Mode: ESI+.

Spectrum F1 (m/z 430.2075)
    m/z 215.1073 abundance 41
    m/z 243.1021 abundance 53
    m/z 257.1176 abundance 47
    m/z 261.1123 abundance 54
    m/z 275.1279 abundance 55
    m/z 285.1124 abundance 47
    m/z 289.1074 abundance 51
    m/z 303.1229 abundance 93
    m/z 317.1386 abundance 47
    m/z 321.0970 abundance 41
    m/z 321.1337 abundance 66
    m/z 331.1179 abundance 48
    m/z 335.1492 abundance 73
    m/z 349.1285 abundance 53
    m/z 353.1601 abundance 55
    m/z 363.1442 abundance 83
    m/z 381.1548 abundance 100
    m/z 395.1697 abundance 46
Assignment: C20H32NO9+; most likely C20H28O9 as [M+NH4]+. No structure assigned. (p = 0.99). RT 7.4 min.
Fragment ions: 395.1697 = C20H27O8+; 381.1548 = C19H25O8+; 363.1442 = C19H23O7+; 353.1601 = C18H25O7+; 349.1285 = C18H21O7+; 335.1492 = C18H23O6+; 331.1179 = C18H19O6+; 321.1337 = C17H21O6+; 317.1386 = C18H21O5+; 303.1229 = C17H19O5+; 285.1124 = C17H17O4+; 215.1073 = C14H15O2+

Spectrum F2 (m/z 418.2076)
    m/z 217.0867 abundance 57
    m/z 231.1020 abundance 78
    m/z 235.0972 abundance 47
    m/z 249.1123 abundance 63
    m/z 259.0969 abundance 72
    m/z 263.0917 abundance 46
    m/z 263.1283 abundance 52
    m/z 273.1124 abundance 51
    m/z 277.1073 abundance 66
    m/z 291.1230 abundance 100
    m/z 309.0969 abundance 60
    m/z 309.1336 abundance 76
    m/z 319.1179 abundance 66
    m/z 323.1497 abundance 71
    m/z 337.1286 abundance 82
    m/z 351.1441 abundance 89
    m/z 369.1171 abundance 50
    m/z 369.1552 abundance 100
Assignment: C19H32NO9+; most likely C19H28O9 as [M+NH4]+. No structure assigned. (p = 0.97). RT 7.4 min.
Fragment ions: 369.1552 = C18H25O8+; 351.1441 = C18H23O7+; 337.1286 = C17H21O7+; 323.1497 = C17H23O6+; 319.1179 = C17H19O6+; 309.1336 = C16H21O6+; 291.1230 = C16H19O5+; 273.1124 = C16H17O4+; 217.0867 = C13H13O3+

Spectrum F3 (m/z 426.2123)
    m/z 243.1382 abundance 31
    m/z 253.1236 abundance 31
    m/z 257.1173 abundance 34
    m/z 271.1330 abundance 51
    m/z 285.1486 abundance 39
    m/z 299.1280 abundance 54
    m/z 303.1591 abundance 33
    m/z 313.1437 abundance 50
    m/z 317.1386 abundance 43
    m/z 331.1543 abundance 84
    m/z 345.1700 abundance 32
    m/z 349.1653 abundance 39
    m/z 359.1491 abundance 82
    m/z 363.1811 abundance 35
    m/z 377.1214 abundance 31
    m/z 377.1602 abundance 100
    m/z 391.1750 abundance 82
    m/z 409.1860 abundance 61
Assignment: C21H32NO8+; most likely C21H28O8 as [M+NH4]+. No structure assigned. (p = 0.96). RT 7.3 min.
Fragment ions: 409.1860 = C21H29O8+; 391.1750 = C21H27O7+; 377.1602 = C20H25O7+; 363.1811 = C20H27O6+; 359.1491 = C20H23O6+; 349.1653 = C19H25O6+; 345.1700 = C20H25O5+; 331.1543 = C19H23O5+; 317.1386 = C18H21O5+; 313.1437 = C19H21O4+; 303.1591 = C18H23O4+; 299.1280 = C18H19O4+; 285.1486 = C18H21O3+; 243.1382 = C16H19O2+

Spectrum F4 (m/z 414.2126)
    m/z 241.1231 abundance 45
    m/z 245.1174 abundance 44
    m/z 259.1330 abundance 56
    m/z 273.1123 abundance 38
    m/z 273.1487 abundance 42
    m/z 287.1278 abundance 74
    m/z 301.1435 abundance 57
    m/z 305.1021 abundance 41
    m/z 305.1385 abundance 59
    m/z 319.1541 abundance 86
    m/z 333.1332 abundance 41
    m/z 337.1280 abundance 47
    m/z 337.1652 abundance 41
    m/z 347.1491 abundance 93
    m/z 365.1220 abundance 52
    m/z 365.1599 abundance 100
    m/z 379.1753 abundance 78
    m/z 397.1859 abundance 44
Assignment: C20H32NO8+; most likely C20H28O8 as [M+NH4]+. No structure assigned. (p = 0.99). RT 7.4 min.
Fragment ions: 397.1859 = C20H29O8+; 379.1753 = C20H27O7+; 365.1599 = C19H25O7+; 347.1491 = C19H23O6+; 337.1652 = C18H25O6+; 337.1280 = C17H21O7+; 333.1332 = C18H21O6+; 319.1541 = C18H23O5+; 305.1385 = C17H21O5+; 301.1435 = C18H21O4+; 287.1278 = C17H19O4+; 273.1487 = C17H21O3+

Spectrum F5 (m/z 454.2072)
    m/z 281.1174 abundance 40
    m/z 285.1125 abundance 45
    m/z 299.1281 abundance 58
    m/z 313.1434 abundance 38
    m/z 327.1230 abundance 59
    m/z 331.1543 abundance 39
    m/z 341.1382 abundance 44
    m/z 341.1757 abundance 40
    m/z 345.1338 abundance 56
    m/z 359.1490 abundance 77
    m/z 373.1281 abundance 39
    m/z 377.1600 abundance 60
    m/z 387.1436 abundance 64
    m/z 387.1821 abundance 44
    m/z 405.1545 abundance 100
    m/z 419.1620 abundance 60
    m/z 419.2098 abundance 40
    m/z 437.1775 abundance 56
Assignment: C22H32NO9+; most likely C22H28O9 as [M+NH4]+. No structure assigned. (p = 0.99). RT 7.5 min.
Fragment ions: 405.1545 = C21H25O8+; 387.1436 = C21H23O7+; 377.1600 = C20H25O7+; 373.1281 = C20H21O7+; 359.1490 = C20H23O6+; 345.1338 = C19H21O6+; 341.1757 = C21H25O4+; 341.1382 = C20H21O5+; 331.1543 = C19H23O5+; 327.1230 = C19H19O5+; 313.1434 = C19H21O4+

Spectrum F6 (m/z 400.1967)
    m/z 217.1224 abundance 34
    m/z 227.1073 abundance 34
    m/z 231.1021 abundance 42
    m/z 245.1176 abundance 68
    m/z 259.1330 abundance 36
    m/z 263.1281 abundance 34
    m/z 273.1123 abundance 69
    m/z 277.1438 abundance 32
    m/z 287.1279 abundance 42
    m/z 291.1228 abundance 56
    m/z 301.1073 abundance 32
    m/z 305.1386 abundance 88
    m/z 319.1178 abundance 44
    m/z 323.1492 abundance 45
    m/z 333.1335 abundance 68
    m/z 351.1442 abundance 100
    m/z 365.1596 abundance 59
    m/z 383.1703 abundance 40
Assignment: C19H30NO8+; most likely C19H26O8 as [M+NH4]+. No structure assigned. (p = 0.98). RT 7.3 min.
Fragment ions: 383.1703 = C19H27O8+; 365.1596 = C19H25O7+; 351.1442 = C18H23O7+; 333.1335 = C18H21O6+; 323.1492 = C17H23O6+; 319.1178 = C17H19O6+; 305.1386 = C17H21O5+; 301.1073 = C17H17O5+; 291.1228 = C16H19O5+; 287.1279 = C17H19O4+; 277.1438 = C16H21O4+; 273.1123 = C16H17O4+; 263.1281 = C15H19O4+; 259.1330 = C16H19O3+; 217.1224 = C14H17O2+

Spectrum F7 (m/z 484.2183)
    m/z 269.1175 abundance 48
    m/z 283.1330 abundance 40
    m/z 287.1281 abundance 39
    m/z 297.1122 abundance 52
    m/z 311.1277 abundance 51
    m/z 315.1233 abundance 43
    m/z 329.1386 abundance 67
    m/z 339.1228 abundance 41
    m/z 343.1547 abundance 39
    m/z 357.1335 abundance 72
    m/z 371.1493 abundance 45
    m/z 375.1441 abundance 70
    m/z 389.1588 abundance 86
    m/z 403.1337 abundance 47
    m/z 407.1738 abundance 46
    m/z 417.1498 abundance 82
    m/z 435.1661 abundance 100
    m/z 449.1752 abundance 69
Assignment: The ion is C23H34NO10+. (p = 1.00). RT 7.4 min.
Fragment ions: 435.1661 = C22H27O9+; 389.1588 = C21H25O7+; 375.1441 = C20H23O7+; 371.1493 = C21H23O6+; 357.1335 = C20H21O6+; 343.1547 = C20H23O5+; 339.1228 = C20H19O5+; 287.1281 = C17H19O4+

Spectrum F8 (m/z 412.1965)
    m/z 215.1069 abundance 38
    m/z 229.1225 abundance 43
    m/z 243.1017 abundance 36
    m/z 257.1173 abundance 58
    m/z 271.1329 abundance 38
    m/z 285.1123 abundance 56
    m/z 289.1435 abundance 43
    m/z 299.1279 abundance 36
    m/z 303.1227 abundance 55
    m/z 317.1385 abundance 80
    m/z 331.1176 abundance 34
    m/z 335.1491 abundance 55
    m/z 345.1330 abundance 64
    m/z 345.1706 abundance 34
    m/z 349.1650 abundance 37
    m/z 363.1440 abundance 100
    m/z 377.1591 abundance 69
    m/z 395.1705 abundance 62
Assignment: C20H30NO8+; most likely C20H26O8 as [M+NH4]+. No structure assigned. (p = 0.99). RT 7.5 min.
Fragment ions: 395.1705 = C20H27O8+; 377.1591 = C20H25O7+; 363.1440 = C19H23O7+; 349.1650 = C19H25O6+; 345.1330 = C19H21O6+; 335.1491 = C18H23O6+; 331.1176 = C18H19O6+; 317.1385 = C18H21O5+; 303.1227 = C17H19O5+; 299.1279 = C18H19O4+; 289.1435 = C17H21O4+; 285.1123 = C17H17O4+; 271.1329 = C17H19O3+; 229.1225 = C15H17O2+; 215.1069 = C14H15O2+

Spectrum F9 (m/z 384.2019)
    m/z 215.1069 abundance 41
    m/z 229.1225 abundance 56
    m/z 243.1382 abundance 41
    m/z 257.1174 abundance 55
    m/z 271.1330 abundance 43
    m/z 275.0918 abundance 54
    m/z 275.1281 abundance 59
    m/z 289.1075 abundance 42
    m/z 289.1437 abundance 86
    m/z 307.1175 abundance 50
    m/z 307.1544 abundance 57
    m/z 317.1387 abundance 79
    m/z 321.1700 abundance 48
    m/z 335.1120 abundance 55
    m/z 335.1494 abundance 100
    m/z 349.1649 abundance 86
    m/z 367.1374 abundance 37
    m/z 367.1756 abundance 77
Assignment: C19H30NO7+; most likely C19H26O7 as [M+NH4]+. No structure assigned. (p = 0.99). RT 7.5 min.
Fragment ions: 367.1756 = C19H27O7+; 349.1649 = C19H25O6+; 335.1494 = C18H23O6+; 321.1700 = C18H25O5+; 317.1387 = C18H21O5+; 307.1544 = C17H23O5+; 307.1175 = C16H19O6+; 289.1437 = C17H21O4+; 289.1075 = C16H17O5+; 275.1281 = C16H19O4+; 271.1330 = C17H19O3+; 257.1174 = C16H17O3+; 243.1382 = C16H19O2+

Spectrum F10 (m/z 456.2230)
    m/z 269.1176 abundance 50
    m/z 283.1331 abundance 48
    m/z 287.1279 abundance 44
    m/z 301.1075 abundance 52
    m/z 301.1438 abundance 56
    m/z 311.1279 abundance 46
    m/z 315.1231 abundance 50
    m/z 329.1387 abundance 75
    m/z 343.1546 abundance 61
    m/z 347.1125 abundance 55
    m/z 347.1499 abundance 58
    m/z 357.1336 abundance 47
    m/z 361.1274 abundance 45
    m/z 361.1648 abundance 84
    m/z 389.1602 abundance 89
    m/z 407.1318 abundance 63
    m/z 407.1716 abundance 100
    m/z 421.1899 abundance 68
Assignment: C22H34NO9+; most likely C22H30O9 as [M+NH4]+. No structure assigned. (p = 0.98). RT 7.3 min.
Fragment ions: 407.1716 = C21H27O8+; 389.1602 = C21H25O7+; 361.1648 = C20H25O6+; 357.1336 = C20H21O6+; 347.1499 = C19H23O6+; 343.1546 = C20H23O5+; 329.1387 = C19H21O5+; 311.1279 = C19H19O4+

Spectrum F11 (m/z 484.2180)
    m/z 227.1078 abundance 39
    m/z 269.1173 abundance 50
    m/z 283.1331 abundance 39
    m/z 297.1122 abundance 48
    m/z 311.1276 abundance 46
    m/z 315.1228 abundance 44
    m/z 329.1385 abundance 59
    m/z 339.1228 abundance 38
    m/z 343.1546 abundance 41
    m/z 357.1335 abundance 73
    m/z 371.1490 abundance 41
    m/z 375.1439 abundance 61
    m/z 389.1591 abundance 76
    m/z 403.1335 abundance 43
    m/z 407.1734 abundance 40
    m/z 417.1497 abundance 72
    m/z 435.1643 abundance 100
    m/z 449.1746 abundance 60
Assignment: The ion is C23H34NO10+. (p = 1.00). RT 7.5 min.
Fragment ions: 435.1643 = C22H27O9+; 389.1591 = C21H25O7+; 375.1439 = C20H23O7+; 371.1490 = C21H23O6+; 357.1335 = C20H21O6+; 343.1546 = C20H23O5+; 339.1228 = C20H19O5+; 227.1078 = C15H15O2+

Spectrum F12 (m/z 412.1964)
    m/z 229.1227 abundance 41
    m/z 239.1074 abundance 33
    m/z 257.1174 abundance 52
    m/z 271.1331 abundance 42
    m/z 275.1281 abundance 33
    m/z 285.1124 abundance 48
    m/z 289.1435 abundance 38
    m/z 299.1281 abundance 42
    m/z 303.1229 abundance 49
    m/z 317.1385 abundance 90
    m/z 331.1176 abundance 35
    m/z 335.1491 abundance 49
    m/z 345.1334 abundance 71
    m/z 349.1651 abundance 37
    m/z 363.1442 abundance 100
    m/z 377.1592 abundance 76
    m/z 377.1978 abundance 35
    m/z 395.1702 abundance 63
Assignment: C20H30NO8+; most likely C20H26O8 as [M+NH4]+. No structure assigned. (p = 0.98). RT 7.2 min.
Fragment ions: 395.1702 = C20H27O8+; 377.1592 = C20H25O7+; 363.1442 = C19H23O7+; 349.1651 = C19H25O6+; 345.1334 = C19H21O6+; 335.1491 = C18H23O6+; 331.1176 = C18H19O6+; 317.1385 = C18H21O5+; 303.1229 = C17H19O5+; 299.1281 = C18H19O4+; 289.1435 = C17H21O4+; 285.1124 = C17H17O4+; 275.1281 = C16H19O4+; 271.1331 = C17H19O3+; 229.1227 = C15H17O2+

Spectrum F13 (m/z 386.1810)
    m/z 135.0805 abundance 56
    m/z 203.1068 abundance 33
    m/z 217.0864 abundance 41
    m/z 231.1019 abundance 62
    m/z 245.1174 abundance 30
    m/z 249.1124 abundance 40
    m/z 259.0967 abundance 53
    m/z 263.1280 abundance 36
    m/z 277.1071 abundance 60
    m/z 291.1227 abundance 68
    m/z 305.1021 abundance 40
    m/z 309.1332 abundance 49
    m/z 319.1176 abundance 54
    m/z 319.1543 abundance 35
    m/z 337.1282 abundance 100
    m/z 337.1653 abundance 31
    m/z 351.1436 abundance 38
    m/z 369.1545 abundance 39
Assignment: C18H28NO8+; most likely C18H24O8 as [M+NH4]+. No structure assigned. (p = 0.99). RT 7.3 min.
Fragment ions: 369.1545 = C18H25O8+; 351.1436 = C18H23O7+; 337.1282 = C17H21O7+; 319.1176 = C17H19O6+; 309.1332 = C16H21O6+; 305.1021 = C16H17O6+; 291.1227 = C16H19O5+; 277.1071 = C15H17O5+; 263.1280 = C15H19O4+; 259.0967 = C15H15O4+; 249.1124 = C14H17O4+; 245.1174 = C15H17O3+; 203.1068 = C13H15O2+; 135.0805 = C9H11O+

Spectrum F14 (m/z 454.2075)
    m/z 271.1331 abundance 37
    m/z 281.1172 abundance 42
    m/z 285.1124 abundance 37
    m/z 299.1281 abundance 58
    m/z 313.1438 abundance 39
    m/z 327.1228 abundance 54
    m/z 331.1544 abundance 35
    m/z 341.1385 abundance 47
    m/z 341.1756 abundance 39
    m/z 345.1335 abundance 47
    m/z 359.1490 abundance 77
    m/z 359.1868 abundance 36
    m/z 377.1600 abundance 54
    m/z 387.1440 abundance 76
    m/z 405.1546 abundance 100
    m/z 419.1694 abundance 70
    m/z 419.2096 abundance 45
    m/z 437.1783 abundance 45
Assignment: C22H32NO9+; most likely C22H28O9 as [M+NH4]+. No structure assigned. (p = 0.99). RT 7.4 min.
Fragment ions: 419.1694 = C22H27O8+; 405.1546 = C21H25O8+; 387.1440 = C21H23O7+; 377.1600 = C20H25O7+; 359.1868 = C21H27O5+; 359.1490 = C20H23O6+; 345.1335 = C19H21O6+; 341.1756 = C21H25O4+; 341.1385 = C20H21O5+; 331.1544 = C19H23O5+; 327.1228 = C19H19O5+; 313.1438 = C19H21O4+; 271.1331 = C17H19O3+

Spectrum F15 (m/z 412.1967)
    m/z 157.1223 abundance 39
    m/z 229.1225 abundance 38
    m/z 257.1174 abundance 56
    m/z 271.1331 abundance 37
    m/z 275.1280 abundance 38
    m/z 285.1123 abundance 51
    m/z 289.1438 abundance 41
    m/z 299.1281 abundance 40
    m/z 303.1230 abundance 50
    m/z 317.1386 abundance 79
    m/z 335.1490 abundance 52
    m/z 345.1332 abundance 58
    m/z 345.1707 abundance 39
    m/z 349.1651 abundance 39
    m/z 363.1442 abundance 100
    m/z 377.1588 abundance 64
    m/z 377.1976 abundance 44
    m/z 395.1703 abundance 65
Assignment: C20H30NO8+; most likely C20H26O8 as [M+NH4]+. No structure assigned. (p = 0.98). RT 7.3 min.
Fragment ions: 395.1703 = C20H27O8+; 363.1442 = C19H23O7+; 349.1651 = C19H25O6+; 345.1332 = C19H21O6+; 335.1490 = C18H23O6+; 317.1386 = C18H21O5+; 303.1230 = C17H19O5+; 299.1281 = C18H19O4+; 289.1438 = C17H21O4+; 285.1123 = C17H17O4+; 275.1280 = C16H19O4+; 271.1331 = C17H19O3+; 229.1225 = C15H17O2+; 157.1223 = C9H17O2+

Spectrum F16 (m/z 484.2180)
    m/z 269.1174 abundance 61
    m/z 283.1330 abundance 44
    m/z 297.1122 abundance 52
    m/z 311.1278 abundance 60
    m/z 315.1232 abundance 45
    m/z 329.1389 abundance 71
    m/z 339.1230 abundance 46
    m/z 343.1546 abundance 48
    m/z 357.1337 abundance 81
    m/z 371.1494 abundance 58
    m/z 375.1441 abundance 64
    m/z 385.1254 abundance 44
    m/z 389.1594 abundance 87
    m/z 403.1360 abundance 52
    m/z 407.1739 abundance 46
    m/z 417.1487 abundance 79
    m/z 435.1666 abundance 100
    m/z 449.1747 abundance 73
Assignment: C23H34NO10+; most likely C23H30O10 as [M+NH4]+. No structure assigned. (p = 0.95). RT 7.3 min.
Fragment ions: 435.1666 = C22H27O9+; 389.1594 = C21H25O7+; 375.1441 = C20H23O7+; 371.1494 = C21H23O6+; 357.1337 = C20H21O6+; 343.1546 = C20H23O5+; 339.1230 = C20H19O5+

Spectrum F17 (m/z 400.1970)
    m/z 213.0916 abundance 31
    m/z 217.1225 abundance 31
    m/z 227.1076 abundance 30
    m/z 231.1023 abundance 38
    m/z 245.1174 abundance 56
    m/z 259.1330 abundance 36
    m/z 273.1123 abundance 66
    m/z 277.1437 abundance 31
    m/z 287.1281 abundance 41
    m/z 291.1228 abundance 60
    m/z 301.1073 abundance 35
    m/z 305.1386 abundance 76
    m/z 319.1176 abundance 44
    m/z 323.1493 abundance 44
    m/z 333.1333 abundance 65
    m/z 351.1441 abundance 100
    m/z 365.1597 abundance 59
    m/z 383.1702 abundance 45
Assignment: C19H30NO8+; most likely C19H26O8 as [M+NH4]+. No structure assigned. (p = 0.99). RT 7.4 min.
Fragment ions: 383.1702 = C19H27O8+; 365.1597 = C19H25O7+; 351.1441 = C18H23O7+; 333.1333 = C18H21O6+; 323.1493 = C17H23O6+; 319.1176 = C17H19O6+; 305.1386 = C17H21O5+; 301.1073 = C17H17O5+; 291.1228 = C16H19O5+; 287.1281 = C17H19O4+; 277.1437 = C16H21O4+; 273.1123 = C16H17O4+; 259.1330 = C16H19O3+; 217.1225 = C14H17O2+; 213.0916 = C14H13O2+

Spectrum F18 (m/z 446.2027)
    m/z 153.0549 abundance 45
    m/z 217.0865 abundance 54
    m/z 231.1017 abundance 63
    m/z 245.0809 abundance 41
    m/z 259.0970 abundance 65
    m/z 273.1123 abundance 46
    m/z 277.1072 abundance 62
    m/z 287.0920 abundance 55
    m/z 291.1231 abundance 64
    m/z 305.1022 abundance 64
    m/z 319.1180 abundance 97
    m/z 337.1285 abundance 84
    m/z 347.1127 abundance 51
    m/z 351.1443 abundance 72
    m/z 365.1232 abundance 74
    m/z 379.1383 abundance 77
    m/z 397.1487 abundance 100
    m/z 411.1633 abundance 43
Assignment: C20H32NO10+; most likely C20H28O10 as [M+NH4]+. No structure assigned. (p = 0.95). RT 7.4 min.
Fragment ions: 397.1487 = C19H25O9+; 379.1383 = C19H23O8+; 365.1232 = C18H21O8+; 351.1443 = C18H23O7+; 347.1127 = C18H19O7+; 337.1285 = C17H21O7+; 319.1180 = C17H19O6+; 245.0809 = C14H13O4+; 231.1017 = C14H15O3+; 217.0865 = C13H13O3+; 153.0549 = C8H9O3+

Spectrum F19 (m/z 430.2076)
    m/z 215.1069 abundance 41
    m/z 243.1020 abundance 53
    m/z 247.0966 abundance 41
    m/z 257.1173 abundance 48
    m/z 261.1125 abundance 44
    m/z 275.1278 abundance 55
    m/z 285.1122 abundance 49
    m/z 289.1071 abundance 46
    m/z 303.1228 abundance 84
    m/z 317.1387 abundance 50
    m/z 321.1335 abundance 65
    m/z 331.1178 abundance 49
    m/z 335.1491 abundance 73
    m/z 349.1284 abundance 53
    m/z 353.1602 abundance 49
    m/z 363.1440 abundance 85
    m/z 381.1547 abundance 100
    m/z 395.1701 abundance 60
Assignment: C20H32NO9+; most likely C20H28O9 as [M+NH4]+. No structure assigned. (p = 0.99). RT 7.3 min.
Fragment ions: 395.1701 = C20H27O8+; 381.1547 = C19H25O8+; 363.1440 = C19H23O7+; 353.1602 = C18H25O7+; 349.1284 = C18H21O7+; 335.1491 = C18H23O6+; 331.1178 = C18H19O6+; 321.1335 = C17H21O6+; 317.1387 = C18H21O5+; 303.1228 = C17H19O5+; 285.1122 = C17H17O4+; 215.1069 = C14H15O2+

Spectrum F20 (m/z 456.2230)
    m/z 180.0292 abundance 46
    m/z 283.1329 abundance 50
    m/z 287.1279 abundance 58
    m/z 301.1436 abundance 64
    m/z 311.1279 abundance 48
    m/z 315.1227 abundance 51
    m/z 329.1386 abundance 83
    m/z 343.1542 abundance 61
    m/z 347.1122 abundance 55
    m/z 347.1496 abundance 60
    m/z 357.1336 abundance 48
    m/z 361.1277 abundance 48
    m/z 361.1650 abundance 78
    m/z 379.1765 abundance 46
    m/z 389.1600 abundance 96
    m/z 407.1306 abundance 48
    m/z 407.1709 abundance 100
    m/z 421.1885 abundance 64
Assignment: The ion is C22H34NO9+. (p = 1.00). RT 7.4 min.
Fragment ions: 407.1709 = C21H27O8+; 389.1600 = C21H25O7+; 379.1765 = C20H27O7+; 361.1650 = C20H25O6+; 361.1277 = C19H21O7+; 357.1336 = C20H21O6+; 347.1496 = C19H23O6+; 343.1542 = C20H23O5+; 329.1386 = C19H21O5+; 311.1279 = C19H19O4+; 180.0292 = C8H6NO4+

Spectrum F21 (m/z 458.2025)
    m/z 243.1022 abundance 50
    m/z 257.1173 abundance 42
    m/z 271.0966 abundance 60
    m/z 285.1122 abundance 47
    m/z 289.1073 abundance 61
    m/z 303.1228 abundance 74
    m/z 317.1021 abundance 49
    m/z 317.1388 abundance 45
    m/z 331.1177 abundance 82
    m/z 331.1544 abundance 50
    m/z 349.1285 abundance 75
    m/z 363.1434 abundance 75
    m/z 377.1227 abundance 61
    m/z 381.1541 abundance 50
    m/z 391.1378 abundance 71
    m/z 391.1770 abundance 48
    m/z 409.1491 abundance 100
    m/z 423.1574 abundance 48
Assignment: C21H32NO10+; most likely C21H28O10 as [M+NH4]+. No structure assigned. (p = 0.99). RT 7.4 min.
Fragment ions: 409.1491 = C20H25O9+; 381.1541 = C19H25O8+; 377.1227 = C19H21O8+; 363.1434 = C19H23O7+; 349.1285 = C18H21O7+; 331.1544 = C19H23O5+; 331.1177 = C18H19O6+; 317.1388 = C18H21O5+; 243.1022 = C15H15O3+

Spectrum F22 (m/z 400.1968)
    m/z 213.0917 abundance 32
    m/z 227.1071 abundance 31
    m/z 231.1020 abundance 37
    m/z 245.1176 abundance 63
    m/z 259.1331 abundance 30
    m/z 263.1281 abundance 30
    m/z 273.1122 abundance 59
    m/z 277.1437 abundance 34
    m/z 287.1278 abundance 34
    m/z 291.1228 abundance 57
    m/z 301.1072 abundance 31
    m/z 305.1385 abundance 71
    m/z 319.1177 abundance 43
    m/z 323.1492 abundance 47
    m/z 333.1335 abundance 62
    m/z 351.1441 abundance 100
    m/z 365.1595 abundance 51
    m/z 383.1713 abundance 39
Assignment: C19H30NO8+; most likely C19H26O8 as [M+NH4]+. No structure assigned. (p = 0.99). RT 7.5 min.
Fragment ions: 383.1713 = C19H27O8+; 365.1595 = C19H25O7+; 351.1441 = C18H23O7+; 333.1335 = C18H21O6+; 323.1492 = C17H23O6+; 319.1177 = C17H19O6+; 305.1385 = C17H21O5+; 301.1072 = C17H17O5+; 291.1228 = C16H19O5+; 287.1278 = C17H19O4+; 277.1437 = C16H21O4+; 273.1122 = C16H17O4+; 263.1281 = C15H19O4+; 259.1331 = C16H19O3+; 213.0917 = C14H13O2+

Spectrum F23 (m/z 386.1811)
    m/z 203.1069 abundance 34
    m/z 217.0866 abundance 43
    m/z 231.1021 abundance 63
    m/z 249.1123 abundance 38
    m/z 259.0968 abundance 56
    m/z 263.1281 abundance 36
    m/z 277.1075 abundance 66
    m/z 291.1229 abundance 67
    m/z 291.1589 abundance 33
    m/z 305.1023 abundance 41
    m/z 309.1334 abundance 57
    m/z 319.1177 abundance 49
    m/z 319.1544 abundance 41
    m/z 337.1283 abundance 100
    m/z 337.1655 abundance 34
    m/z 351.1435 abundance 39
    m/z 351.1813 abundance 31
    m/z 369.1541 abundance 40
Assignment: C18H28NO8+; most likely C18H24O8 as [M+NH4]+. No structure assigned. (p = 0.99). RT 7.4 min.
Fragment ions: 369.1541 = C18H25O8+; 351.1435 = C18H23O7+; 337.1283 = C17H21O7+; 319.1177 = C17H19O6+; 309.1334 = C16H21O6+; 305.1023 = C16H17O6+; 291.1589 = C17H23O4+; 291.1229 = C16H19O5+; 277.1075 = C15H17O5+; 263.1281 = C15H19O4+; 259.0968 = C15H15O4+; 249.1123 = C14H17O4+; 203.1069 = C13H15O2+

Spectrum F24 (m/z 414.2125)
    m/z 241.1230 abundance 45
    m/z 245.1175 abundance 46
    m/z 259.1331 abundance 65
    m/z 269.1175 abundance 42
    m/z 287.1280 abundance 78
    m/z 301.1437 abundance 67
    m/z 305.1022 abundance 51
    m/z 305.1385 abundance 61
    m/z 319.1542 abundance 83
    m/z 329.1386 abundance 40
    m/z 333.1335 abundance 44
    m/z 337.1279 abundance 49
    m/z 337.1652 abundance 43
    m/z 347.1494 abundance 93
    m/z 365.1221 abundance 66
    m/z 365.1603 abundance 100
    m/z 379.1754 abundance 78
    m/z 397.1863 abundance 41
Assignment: C20H32NO8+; most likely C20H28O8 as [M+NH4]+. No structure assigned. (p = 0.99). RT 7.3 min.
Fragment ions: 397.1863 = C20H29O8+; 379.1754 = C20H27O7+; 365.1603 = C19H25O7+; 347.1494 = C19H23O6+; 337.1652 = C18H25O6+; 337.1279 = C17H21O7+; 333.1335 = C18H21O6+; 329.1386 = C19H21O5+; 319.1542 = C18H23O5+; 305.1385 = C17H21O5+; 301.1437 = C18H21O4+; 287.1280 = C17H19O4+; 269.1175 = C17H17O3+

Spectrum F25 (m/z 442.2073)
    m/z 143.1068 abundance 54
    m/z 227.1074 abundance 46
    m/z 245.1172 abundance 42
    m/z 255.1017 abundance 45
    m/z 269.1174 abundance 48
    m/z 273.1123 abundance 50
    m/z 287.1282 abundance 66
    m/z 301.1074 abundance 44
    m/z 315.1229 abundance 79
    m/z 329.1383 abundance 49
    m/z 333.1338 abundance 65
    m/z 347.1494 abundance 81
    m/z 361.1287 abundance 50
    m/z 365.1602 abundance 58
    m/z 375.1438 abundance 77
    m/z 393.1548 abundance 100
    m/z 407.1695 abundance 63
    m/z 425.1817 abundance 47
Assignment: C21H32NO9+; most likely C21H28O9 as [M+NH4]+. No structure assigned. (p = 0.98). RT 7.4 min.
Fragment ions: 425.1817 = C21H29O9+; 407.1695 = C21H27O8+; 393.1548 = C20H25O8+; 375.1438 = C20H23O7+; 365.1602 = C19H25O7+; 361.1287 = C19H21O7+; 347.1494 = C19H23O6+; 333.1338 = C18H21O6+; 329.1383 = C19H21O5+; 315.1229 = C18H19O5+; 245.1172 = C15H17O3+; 227.1074 = C15H15O2+; 143.1068 = C8H15O2+

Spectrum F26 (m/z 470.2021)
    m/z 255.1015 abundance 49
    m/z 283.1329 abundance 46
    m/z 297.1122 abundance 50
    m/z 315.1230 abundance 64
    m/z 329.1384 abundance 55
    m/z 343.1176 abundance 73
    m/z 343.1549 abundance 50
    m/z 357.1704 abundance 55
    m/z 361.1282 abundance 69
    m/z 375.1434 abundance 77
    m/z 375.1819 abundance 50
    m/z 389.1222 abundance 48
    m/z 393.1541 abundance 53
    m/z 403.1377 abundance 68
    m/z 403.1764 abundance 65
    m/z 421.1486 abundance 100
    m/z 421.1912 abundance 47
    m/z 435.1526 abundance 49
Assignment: C22H32NO10+; most likely C22H28O10 as [M+NH4]+. No structure assigned. (p = 0.96). RT 7.5 min.
Fragment ions: 421.1486 = C21H25O9+; 393.1541 = C20H25O8+; 375.1434 = C20H23O7+; 361.1282 = C19H21O7+; 357.1704 = C21H25O5+; 343.1549 = C20H23O5+; 343.1176 = C19H19O6+; 329.1384 = C19H21O5+; 255.1015 = C16H15O3+

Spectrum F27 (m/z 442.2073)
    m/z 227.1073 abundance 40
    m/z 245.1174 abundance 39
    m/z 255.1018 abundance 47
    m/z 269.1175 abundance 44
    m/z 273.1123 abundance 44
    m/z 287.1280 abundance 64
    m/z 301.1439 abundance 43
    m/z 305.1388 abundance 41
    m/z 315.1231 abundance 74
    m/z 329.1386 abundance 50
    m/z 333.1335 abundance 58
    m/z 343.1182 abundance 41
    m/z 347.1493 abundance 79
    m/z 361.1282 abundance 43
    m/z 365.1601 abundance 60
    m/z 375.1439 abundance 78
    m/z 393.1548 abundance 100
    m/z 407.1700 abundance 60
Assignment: C21H32NO9+; most likely C21H28O9 as [M+NH4]+. No structure assigned. (p = 0.97). RT 7.3 min.
Fragment ions: 407.1700 = C21H27O8+; 393.1548 = C20H25O8+; 375.1439 = C20H23O7+; 365.1601 = C19H25O7+; 361.1282 = C19H21O7+; 347.1493 = C19H23O6+; 343.1182 = C19H19O6+; 333.1335 = C18H21O6+; 329.1386 = C19H21O5+; 315.1231 = C18H19O5+; 305.1388 = C17H21O5+; 301.1439 = C18H21O4+; 245.1174 = C15H17O3+; 227.1073 = C15H15O2+

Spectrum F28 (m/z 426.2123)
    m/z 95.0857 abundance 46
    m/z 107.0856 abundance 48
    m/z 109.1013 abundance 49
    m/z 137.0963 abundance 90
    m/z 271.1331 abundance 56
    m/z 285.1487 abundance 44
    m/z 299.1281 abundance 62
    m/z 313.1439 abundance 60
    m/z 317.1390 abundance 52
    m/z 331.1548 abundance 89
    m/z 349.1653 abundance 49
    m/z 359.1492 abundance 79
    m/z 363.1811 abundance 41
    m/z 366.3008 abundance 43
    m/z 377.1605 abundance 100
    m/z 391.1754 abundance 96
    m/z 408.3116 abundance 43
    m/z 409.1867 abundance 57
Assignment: The ion is C21H32NO8+. (p = 0.98). RT 7.4 min.
Fragment ions: 409.1867 = C21H29O8+; 391.1754 = C21H27O7+; 377.1605 = C20H25O7+; 363.1811 = C20H27O6+; 359.1492 = C20H23O6+; 349.1653 = C19H25O6+; 331.1548 = C19H23O5+; 317.1390 = C18H21O5+; 313.1439 = C19H21O4+; 299.1281 = C18H19O4+; 285.1487 = C18H21O3+; 137.0963 = C9H13O+; 109.1013 = C8H13+; 107.0856 = C8H11+; 95.0857 = C7H11+

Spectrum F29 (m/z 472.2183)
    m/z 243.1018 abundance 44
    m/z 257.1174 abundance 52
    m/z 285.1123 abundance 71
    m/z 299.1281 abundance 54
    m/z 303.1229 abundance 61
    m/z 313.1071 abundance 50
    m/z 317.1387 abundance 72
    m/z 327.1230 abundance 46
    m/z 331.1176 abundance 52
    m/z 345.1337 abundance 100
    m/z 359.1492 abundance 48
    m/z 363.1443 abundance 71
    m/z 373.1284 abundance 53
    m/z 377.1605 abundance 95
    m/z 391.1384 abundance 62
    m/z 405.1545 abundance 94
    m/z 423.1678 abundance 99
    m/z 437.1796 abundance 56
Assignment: C22H34NO10+; most likely C22H30O10 as [M+NH4]+. No structure assigned. (p = 0.96). RT 7.5 min.
Fragment ions: 405.1545 = C21H25O8+; 391.1384 = C20H23O8+; 377.1605 = C20H25O7+; 373.1284 = C20H21O7+; 363.1443 = C19H23O7+; 359.1492 = C20H23O6+; 345.1337 = C19H21O6+; 327.1230 = C19H19O5+; 257.1174 = C16H17O3+; 243.1018 = C15H15O3+

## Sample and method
Source given for the study: Ocean Environmental Samples
Instrument: Q Exactive
Sample metadata: method: Q Exactive
Study: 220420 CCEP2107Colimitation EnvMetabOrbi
Keywords: Ocean
